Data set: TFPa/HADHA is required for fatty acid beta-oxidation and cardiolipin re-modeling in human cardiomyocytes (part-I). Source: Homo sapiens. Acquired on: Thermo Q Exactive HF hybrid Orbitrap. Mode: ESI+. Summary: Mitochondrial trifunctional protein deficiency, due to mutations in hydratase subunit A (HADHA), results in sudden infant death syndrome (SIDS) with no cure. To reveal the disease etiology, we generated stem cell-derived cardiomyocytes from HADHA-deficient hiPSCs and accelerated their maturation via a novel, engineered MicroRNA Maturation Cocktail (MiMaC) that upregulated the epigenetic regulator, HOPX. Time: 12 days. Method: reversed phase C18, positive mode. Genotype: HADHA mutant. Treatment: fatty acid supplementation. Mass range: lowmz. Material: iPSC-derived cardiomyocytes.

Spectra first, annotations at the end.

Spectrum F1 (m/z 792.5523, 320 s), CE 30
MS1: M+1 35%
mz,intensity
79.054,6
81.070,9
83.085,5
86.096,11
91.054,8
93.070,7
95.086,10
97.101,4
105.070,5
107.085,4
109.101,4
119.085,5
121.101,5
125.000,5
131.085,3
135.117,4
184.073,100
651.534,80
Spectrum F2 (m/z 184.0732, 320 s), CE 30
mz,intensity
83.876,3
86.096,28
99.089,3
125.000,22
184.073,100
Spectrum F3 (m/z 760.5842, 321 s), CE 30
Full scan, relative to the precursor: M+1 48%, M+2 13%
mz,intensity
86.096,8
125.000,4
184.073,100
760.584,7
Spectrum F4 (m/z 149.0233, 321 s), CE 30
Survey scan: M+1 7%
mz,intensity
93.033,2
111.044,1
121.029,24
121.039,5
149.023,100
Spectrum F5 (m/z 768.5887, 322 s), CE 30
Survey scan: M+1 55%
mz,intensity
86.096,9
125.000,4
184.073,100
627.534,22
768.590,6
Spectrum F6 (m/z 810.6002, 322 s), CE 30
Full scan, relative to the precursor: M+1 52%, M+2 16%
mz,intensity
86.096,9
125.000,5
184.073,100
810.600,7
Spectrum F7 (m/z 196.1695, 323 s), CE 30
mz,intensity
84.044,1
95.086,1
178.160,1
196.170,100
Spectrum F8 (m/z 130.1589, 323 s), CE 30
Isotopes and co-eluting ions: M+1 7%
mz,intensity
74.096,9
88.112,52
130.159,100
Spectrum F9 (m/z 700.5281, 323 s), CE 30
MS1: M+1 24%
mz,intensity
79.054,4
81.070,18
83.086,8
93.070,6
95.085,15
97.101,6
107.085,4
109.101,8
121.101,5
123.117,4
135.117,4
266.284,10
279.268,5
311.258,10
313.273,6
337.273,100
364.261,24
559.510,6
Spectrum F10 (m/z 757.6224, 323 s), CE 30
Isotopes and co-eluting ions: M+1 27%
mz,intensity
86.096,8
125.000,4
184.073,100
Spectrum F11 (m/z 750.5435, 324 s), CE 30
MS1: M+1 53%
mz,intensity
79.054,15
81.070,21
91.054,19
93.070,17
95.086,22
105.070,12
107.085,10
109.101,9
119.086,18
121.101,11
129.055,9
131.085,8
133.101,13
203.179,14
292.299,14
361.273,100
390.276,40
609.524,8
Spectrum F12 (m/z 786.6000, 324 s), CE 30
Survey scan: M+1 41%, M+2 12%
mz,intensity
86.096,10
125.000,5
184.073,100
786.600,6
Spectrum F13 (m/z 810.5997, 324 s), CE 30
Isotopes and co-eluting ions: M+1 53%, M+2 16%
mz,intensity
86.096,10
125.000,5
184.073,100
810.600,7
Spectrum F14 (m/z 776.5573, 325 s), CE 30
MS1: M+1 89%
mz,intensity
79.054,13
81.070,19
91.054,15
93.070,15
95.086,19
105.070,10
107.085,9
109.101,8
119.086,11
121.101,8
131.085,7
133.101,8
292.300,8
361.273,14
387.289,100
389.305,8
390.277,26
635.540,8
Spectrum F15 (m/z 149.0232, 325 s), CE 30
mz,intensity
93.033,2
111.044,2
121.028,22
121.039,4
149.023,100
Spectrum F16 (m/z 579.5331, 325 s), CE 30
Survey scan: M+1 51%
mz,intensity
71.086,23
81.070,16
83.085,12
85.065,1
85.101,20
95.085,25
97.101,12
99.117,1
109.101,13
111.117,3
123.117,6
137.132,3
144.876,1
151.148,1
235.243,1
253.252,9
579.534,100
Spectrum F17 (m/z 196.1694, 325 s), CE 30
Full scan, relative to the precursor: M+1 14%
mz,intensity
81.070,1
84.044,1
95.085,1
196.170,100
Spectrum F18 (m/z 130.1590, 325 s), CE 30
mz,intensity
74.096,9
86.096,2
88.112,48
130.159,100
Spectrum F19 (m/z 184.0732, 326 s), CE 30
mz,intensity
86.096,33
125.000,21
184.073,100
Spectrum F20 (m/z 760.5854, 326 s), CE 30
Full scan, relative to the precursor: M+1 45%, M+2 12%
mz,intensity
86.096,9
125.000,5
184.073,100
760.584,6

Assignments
F1 (792.5523): Ion formula C45H79NO8P+; adduct and structure open.
Annotated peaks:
  79.054: C6H7+
  81.070: C6H9+
  83.085: C6H11+
  86.096: C5H12N+
  91.054: C7H7+
  93.070: C7H9+
  95.086: C7H11+
  97.101: C7H13+
  105.070: C8H9+
  119.085: C9H11+
  121.101: C9H13+
  125.000: C2H6O4P+
  184.073: C5H15NO4P+
  651.534: C43H71O4+ (C2H8NO4P lost)
F2 (184.0732): Ion formula C5H15NO4P+; adduct and structure open. Possibly formed in the source. Confidence 1.00.
Annotated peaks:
  86.096: C5H12N+ (H3PO4 lost)
  125.000: C2H6O4P+ (C3H9N lost)
  184.073: C5H15NO4P+ (precursor)
F3 (760.5842): C42H83NO8P+; most likely C42H82NO8P as [M+H]+. No structure assigned. Likely class: Glycerophospholipids. Confidence 0.94.
Annotated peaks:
  86.096: C5H12N+
  125.000: C2H6O4P+
  184.073: C5H15NO4P+
  760.584: C42H83NO8P+ (precursor)
F4 (149.0233): Ion formula C8H5O3+; adduct and structure open. Possibly formed in the source. Confidence 1.00.
Annotated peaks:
  93.033: C6H5O+ (C2O2 lost)
  121.029: C7H5O2+ (CO lost)
  149.023: C8H5O3+ (precursor)
F5 (768.5887): Lipid: PC O-36:4 (C44H82NO7P, [M+H]+). Sum composition; the individual chains are not resolved.
Annotated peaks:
  86.096: C5H12N+
  125.000: C2H6O4P+
  184.073: C5H15NO4P+
  627.534: C41H71O4+ (C3H12NO3P lost)
  768.590: C44H83NO7P+ (precursor)
F6 (810.6002): C46H85NO8P+; most likely C46H84NO8P as [M+H]+. No structure assigned. Likely class: Glycerophospholipids. Confidence 0.93.
Annotated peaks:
  86.096: C5H12N+
  125.000: C2H6O4P+
  184.073: C5H15NO4P+
  810.600: C46H85NO8P+ (precursor)
F7 (196.1695): Ion formula C12H22NO+; adduct and structure open. Confidence 0.99.
Annotated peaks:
  84.044: C4H6NO+ (C8H16 lost)
  95.086: C7H11+ (C5H11NO lost)
  178.160: C12H20N+ (H2O lost)
  196.170: C12H22NO+ (precursor)
F8 (130.1589): Ion formula C8H20N+; adduct and structure open. Likely class: Organonitrogen compounds. Confidence 1.00.
Annotated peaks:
  74.096: C4H12N+ (C4H8 lost)
  88.112: C5H14N+ (C3H6 lost)
  130.159: C8H20N+ (precursor)
F9 (700.5281): Level 3: C39H74NO7P | [M+H]+ | PE O-34:3 or isomer. Sum composition; the individual chains are not resolved.
Annotated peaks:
  93.070: C7H9+
  95.085: C7H11+
  97.101: C7H13+
  107.085: C8H11+
  109.101: C8H13+
  121.101: C9H13+
  123.117: C9H15+
  135.117: C10H15+
  266.284: C18H36N+
  311.258: C19H35O3+
  313.273: C19H37O3+
  337.273: C21H37O3+
  364.261: C18H39NO4P+
F10 (757.6224): [M+H]+ of SM 38:2;O2, C43H85N2O6P.
Annotated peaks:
  86.096: C5H12N+
  184.073: C5H15NO4P+
F11 (750.5435): [M+H]+ of PE O-38:6, C43H76NO7P.
Annotated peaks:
  79.054: C6H7+
  81.070: C6H9+
  91.054: C7H7+
  93.070: C7H9+
  95.086: C7H11+
  105.070: C8H9+
  107.085: C8H11+
  109.101: C8H13+
  119.086: C9H11+
  121.101: C9H13+
  129.055: C6H9O3+
  131.085: C10H11+
  133.101: C10H13+
  203.179: C15H23+
  292.299: C20H38N+
  361.273: C23H37O3+
  390.276: C20H41NO4P+
  609.524: C41H69O3+ (C2H8NO4P lost)
F12 (786.6000): Ion formula C44H85NO8P+; adduct and structure open.
Annotated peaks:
  86.096: C5H12N+
  125.000: C2H6O4P+
  184.073: C5H15NO4P+
  786.600: C44H85NO8P+ (precursor)
F13 (810.5997): C46H85NO8P+; most likely C46H84NO8P as [M+H]+. No structure assigned.
Annotated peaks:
  86.096: C5H12N+
  125.000: C2H6O4P+
  184.073: C5H15NO4P+
  810.600: C46H85NO8P+ (precursor)
F14 (776.5573): C45H79NO7P+; most likely C45H78NO7P as [M+H]+. No structure assigned. Likely class: Glycerophospholipids.
Annotated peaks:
  79.054: C6H7+
  81.070: C6H9+
  91.054: C7H7+
  93.070: C7H9+
  95.086: C7H11+
  105.070: C8H9+
  107.085: C8H11+
  109.101: C8H13+
  119.086: C9H11+
  121.101: C9H13+
  131.085: C10H11+
  133.101: C10H13+
  292.300: C20H38N+
  361.273: C23H37O3+
  387.289: C25H39O3+
  389.305: C25H41O3+
  390.277: C20H41NO4P+
  635.540: C43H71O3+ (C2H8NO4P lost)
F15 (149.0232): Ion formula C8H5O3+; adduct and structure open. Possibly formed in the source.
Annotated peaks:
  93.033: C6H5O+ (C2O2 lost)
  121.028: C7H5O2+ (CO lost)
  149.023: C8H5O3+ (precursor)
F16 (579.5331): Tentative composition C37H71O4+.
Annotated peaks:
  71.086: C5H11+
  81.070: C6H9+
  83.085: C6H11+
  85.101: C6H13+
  95.085: C7H11+
  97.101: C7H13+
  99.117: C7H15+
  109.101: C8H13+
  111.117: C8H15+
  123.117: C9H15+
  137.132: C10H17+
  151.148: C11H19+
  235.243: C17H31+
  253.252: C17H33O+
  579.534: C37H71O4+ (precursor)
F17 (196.1694): Ion formula C12H22NO+; adduct and structure open.
Annotated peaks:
  81.070: C6H9+ (C6H13NO lost)
  84.044: C4H6NO+ (C8H16 lost)
  95.085: C7H11+ (C5H11NO lost)
  196.170: C12H22NO+ (precursor)
F18 (130.1590): Ion formula C8H20N+; adduct and structure open. Confidence 1.00.
Annotated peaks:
  74.096: C4H12N+ (C4H8 lost)
  88.112: C5H14N+ (C3H6 lost)
  130.159: C8H20N+ (precursor)
F19 (184.0732): Ion formula C5H15NO4P+; adduct and structure open. Possibly formed in the source.
Annotated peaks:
  86.096: C5H12N+ (H3PO4 lost)
  125.000: C2H6O4P+ (C3H9N lost)
  184.073: C5H15NO4P+ (precursor)
F20 (760.5854): C42H83NO8P+; most likely C42H82NO8P as [M+H]+. No structure assigned. Likely class: Glycerophospholipids.
Annotated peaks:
  86.096: C5H12N+
  125.000: C2H6O4P+
  184.073: C5H15NO4P+
  760.584: C42H83NO8P+ (precursor)
